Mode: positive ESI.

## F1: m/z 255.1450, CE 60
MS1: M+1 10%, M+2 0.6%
{"mz": 66.0346, "int": 0.10} [C4H4N+];{"mz": 84.0814, "int": 1.00} [C5H10N+];{"mz": 119.0606, "int": 0.17} [C7H7N2+];{"mz": 121.0762, "int": 0.55} [C7H9N2+];{"mz": 139.0501, "int": 0.14} [C6H7N2O2+];{"mz": 164.0819, "int": 0.11} [C8H10N3O+];{"mz": 167.0815, "int": 0.33} [C8H11N2O2+];{"mz": 210.0894, "int": 0.10};{"mz": 210.1237, "int": 0.59} [C10H16N3O2+];{"mz": 255.1453, "int": 0.11} [C11H19N4O3+ precursor]
Assignment: The ion is C11H19N4O3+. Likely class: Carboxylic acids and derivatives. Estimated probability 0.91. Eluted at 1.3 min.

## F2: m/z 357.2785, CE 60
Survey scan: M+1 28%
{"mz": 55.0551, "int": 0.71} [C4H7+];{"mz": 67.0552, "int": 0.79} [C5H7+];{"mz": 74.8769, "int": 0.61};{"mz": 81.0704, "int": 0.76} [C6H9+];{"mz": 83.0830, "int": 0.57};{"mz": 91.0549, "int": 0.62} [C7H7+];{"mz": 93.0704, "int": 0.64} [C7H9+];{"mz": 95.0862, "int": 1.00} [C7H11+];{"mz": 105.0703, "int": 0.68} [C8H9+];{"mz": 107.0863, "int": 0.75} [C8H11+]
Assignment: The ion is C24H37O2+. Estimated probability 0.99. Eluted at 0.9 min.
Candidates for C24H36O2 [M+H]+, with the chance of each: 5beta-Chola-7,9(11)-dien-24-oic Acid, CC(CCC(=O)O)C1CCC2C3=CCC4CCCCC4(C)C3=CCC21C 0.18; none of these 0.82

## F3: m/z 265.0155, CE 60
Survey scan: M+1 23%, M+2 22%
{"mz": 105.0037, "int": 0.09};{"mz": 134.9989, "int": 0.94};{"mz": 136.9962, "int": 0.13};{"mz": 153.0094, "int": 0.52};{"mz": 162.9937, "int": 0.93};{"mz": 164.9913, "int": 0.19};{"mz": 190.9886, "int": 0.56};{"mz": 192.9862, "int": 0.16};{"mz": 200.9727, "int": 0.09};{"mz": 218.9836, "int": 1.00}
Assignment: Not annotated. Eluted at 1.2 min.

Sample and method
Organism: Rattus norvegicus
Acquired on: Thermo Q Exactive Orbitrap
Preparation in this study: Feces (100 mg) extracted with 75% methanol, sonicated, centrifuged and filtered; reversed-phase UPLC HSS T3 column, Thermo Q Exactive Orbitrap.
Sample metadata: dose: 0.315 g/kg body weight; treatment: Rhododendron molle extract; material: feces; health: CCl4-induced liver fibrosis; time: 2 weeks
Data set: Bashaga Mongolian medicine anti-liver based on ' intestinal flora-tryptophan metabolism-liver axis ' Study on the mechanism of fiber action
